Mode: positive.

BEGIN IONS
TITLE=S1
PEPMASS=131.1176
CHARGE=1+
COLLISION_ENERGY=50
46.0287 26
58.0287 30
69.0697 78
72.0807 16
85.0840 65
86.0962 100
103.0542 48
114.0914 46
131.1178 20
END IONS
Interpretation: C6H15N2O+; most likely C6H14N2O as [M+H]+. No structure assigned. Class: Carboxylic acids and derivatives. Confidence 0.97. Elutes at 17.6 min.
Chance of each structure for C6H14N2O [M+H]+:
0.45 N-(5-aminopentyl)formamide, NCCCCCNC=O
0.55 other
Fragment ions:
m/z 46.0287 CH4NO+ loss of C5H11N
m/z 58.0287 C2H4NO+ loss of C4H11N
m/z 69.0697 C5H9+ loss of CH6N2O
m/z 72.0807 C4H10N+ loss of C2H5NO
m/z 86.0962 C5H12N+ loss of CH3NO
m/z 114.0914 C6H12NO+ loss of NH3
m/z 131.1178 C6H15N2O+ (precursor)

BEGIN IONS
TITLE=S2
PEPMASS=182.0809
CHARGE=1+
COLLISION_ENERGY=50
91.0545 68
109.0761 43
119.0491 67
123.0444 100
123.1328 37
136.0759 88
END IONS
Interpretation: Tyrosine, NC(Cc1ccc(O)cc1)C(=O)O; C9H11NO3, [M+H]+. No standard was run. Class: Carboxylic acids and derivatives. Confidence 0.92. Elutes at 17.6 min.
Chance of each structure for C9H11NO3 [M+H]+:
0.92 Tyrosine, NC(Cc1ccc(O)cc1)C(=O)O
0.08 other
Fragment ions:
m/z 91.0545 C7H7+ benzyl/tropylium
m/z 119.0491 C8H7O+ loss of CH5NO2
m/z 123.0444 C7H7O2+ loss of C2H5NO
m/z 136.0759 C8H10NO+ tyrosine immonium

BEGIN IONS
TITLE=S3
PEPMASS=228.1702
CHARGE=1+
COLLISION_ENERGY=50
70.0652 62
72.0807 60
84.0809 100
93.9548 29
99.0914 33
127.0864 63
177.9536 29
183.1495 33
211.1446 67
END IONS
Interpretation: Composition C11H22N3O2+; not identified further. Confidence 0.97. Elutes at 17.6 min.
Fragment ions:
m/z 70.0652 C4H8N+
m/z 72.0807 C4H10N+
m/z 84.0809 C5H10N+
m/z 99.0914 C5H11N2+
m/z 127.0864 C6H11N2O+
m/z 183.1495 C10H19N2O+ loss of CH3NO
m/z 211.1446 C11H19N2O2+ loss of NH3

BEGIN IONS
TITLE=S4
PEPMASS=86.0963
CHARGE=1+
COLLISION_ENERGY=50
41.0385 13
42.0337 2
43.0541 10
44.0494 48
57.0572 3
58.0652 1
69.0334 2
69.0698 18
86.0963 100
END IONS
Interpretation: Composition C5H12N+; not identified further. Confidence 1.00. Elutes at 17.6 min.
Fragment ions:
m/z 41.0385 C3H5+ loss of C2H7N
m/z 42.0337 C2H4N+ loss of C3H8
m/z 43.0541 C3H7+ loss of C2H5N
m/z 44.0494 C2H6N+ loss of C3H6
m/z 69.0698 C5H9+ loss of NH3
m/z 86.0963 C5H12N+ (precursor)

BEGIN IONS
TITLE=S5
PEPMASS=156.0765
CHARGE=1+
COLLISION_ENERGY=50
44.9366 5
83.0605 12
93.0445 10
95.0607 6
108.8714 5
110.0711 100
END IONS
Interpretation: Composition C6H10N3O2+; not identified further. Class: Carboxylic acids and derivatives. Confidence 1.00. Elutes at 17.6 min.
Fragment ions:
m/z 83.0605 C4H7N2+ loss of C2H3NO2
m/z 93.0445 C5H5N2+ loss of CH5NO2
m/z 95.0607 C5H7N2+ loss of CH3NO2
m/z 110.0711 C5H8N3+ loss of CH2O2

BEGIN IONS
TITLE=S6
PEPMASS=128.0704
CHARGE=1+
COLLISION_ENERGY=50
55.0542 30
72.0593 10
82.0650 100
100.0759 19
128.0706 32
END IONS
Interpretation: Composition C6H10NO2+; not identified further. Confidence 1.00. Elutes at 17.6 min.
Chance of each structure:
0.31 O=C(O)C1=NCCCC1 as [M+H]+
0.07 Isoguvacine, O=C(O)C1=CCNCC1 as [M+H]+
0.04 O=C(O)C1CCC(O)CN1 as [M+H-H2O]+
0.04 4-Methylene-proline, C=C1CNC(C(=O)O)C1 as [M+H]+
0.54 other
Fragment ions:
m/z 55.0542 C4H7+ loss of C2H3NO2
m/z 82.0650 C5H8N+ loss of CH2O2
m/z 100.0759 C5H10NO+ loss of CO
m/z 128.0706 C6H10NO2+ (precursor)

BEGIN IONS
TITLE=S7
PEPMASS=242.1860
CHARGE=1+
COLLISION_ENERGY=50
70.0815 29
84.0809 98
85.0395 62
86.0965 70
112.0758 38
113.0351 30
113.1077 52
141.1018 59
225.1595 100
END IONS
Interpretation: C12H24N3O2+; most likely C12H23N3O2 as [M+H]+. No structure assigned. Confidence 0.73. Elutes at 17.6 min.
Chance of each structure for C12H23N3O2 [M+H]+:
0.34 3-(4-aminobutyl)-6-(2-methylpropyl)piperazine-2,5-dione, CC(C)CC1NC(=O)C(CCCCN)NC1=O
0.12 3-(4-aminobutyl)-6-[(2S)-butan-2-yl]piperazine-2,5-dione, CCC(C)C1NC(=O)C(CCCCN)NC1=O (in silico)
0.54 other
Fragment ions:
m/z 84.0809 C5H10N+
m/z 85.0395 C3H5N2O+
m/z 86.0965 C5H12N+
m/z 112.0758 C6H10NO+
m/z 113.0351 C4H5N2O2+
m/z 113.1077 C6H13N2+
m/z 141.1018 C7H13N2O+
m/z 225.1595 C12H21N2O2+ loss of NH3

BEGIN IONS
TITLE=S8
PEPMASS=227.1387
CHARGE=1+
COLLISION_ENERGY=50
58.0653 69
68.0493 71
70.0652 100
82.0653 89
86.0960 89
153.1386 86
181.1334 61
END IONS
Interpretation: C11H19N2O3+; most likely C11H18N2O3 as [M+H]+. No structure assigned. Class: Carboxylic acids and derivatives. Confidence 0.98. Elutes at 17.6 min.
Chance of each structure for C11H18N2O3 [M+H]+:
0.12 cyclo(L-Leu-L-4-Hyp), CC(C)CC1NC(=O)C2CC(O)CN2C1=O
0.10 CC(C)CC1NC(=O)C2C(O)CCN2C1=O
0.07 CCC(C)C1NC(=O)C2C(O)CCN2C1=O
0.04 CCC(C)C1NC(=O)C2CCC(O)N2C1=O
0.04 Staphyloamide A, CCC(C)C1NC(=O)C2(O)CCCN2C1=O
0.63 other
Fragment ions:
m/z 58.0653 C3H8N+
m/z 68.0493 C4H6N+
m/z 70.0652 C4H8N+
m/z 82.0653 C5H8N+
m/z 86.0960 C5H12N+
m/z 153.1386 C9H17N2+ loss of C2H2O3
m/z 181.1334 C10H17N2O+ loss of CH2O2

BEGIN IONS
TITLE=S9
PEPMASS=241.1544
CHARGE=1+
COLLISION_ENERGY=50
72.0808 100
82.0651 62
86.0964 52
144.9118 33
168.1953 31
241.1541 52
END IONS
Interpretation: Composition C12H21N2O3+; not identified further. Class: Carboxylic acids and derivatives. Confidence 0.93. Elutes at 17.6 min.
Chance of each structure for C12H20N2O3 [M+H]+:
0.10 COC(=O)C1CCCC2NC(C(C)C)C(=O)N21
0.03 CCNC(C)CC(=O)NC1C=CC(C(=O)O)C1
0.87 other
Fragment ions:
m/z 72.0808 C4H10N+
m/z 82.0651 C5H8N+
m/z 86.0964 C5H12N+
m/z 241.1541 C12H21N2O3+ (precursor)

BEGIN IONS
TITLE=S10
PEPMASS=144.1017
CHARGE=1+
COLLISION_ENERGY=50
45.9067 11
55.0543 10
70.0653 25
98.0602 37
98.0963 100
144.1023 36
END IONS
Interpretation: Composition C7H14NO2+; not identified further. Class: Carboxylic acids and derivatives. Confidence 1.00. Elutes at 17.6 min.
Fragment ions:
m/z 55.0543 C4H7+ loss of C3H7NO2
m/z 70.0653 C4H8N+ loss of C3H6O2
m/z 98.0602 C5H8NO+ loss of C2H6O
m/z 98.0963 C6H12N+ loss of CH2O2
m/z 144.1023 C7H14NO2+ (precursor)

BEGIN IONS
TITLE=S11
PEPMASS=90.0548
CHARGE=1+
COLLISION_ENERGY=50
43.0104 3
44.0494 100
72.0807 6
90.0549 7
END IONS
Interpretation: Composition C3H8NO2+; not identified further. Confidence 1.00. Elutes at 17.6 min.
Chance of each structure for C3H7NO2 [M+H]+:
0.30 Alanine, CC(N)C(=O)O
0.70 other
Fragment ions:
m/z 44.0494 C2H6N+ loss of CH2O2
m/z 90.0549 C3H8NO2+ (precursor)

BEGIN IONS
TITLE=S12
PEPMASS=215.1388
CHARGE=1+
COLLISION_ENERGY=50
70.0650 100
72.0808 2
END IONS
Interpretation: C10H19N2O3+; most likely C10H18N2O3 as [M+H]+. No structure assigned. Class: Carboxylic acids and derivatives. Confidence 0.98. Elutes at 17.6 min.
Chance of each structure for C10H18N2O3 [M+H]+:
0.26 H-Pro-Val-OH, CC(C)C(NC(=O)C1CCCN1)C(=O)O
0.74 other
Fragment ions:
m/z 70.0650 C4H8N+

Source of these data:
Species: Escherichia coli
Acquired on: Thermo Orbitrap Exploris 240
Material: culture supernatant
Strain: clinical isolate
Dose: 4x MIC
Time: 4 h
Dataset: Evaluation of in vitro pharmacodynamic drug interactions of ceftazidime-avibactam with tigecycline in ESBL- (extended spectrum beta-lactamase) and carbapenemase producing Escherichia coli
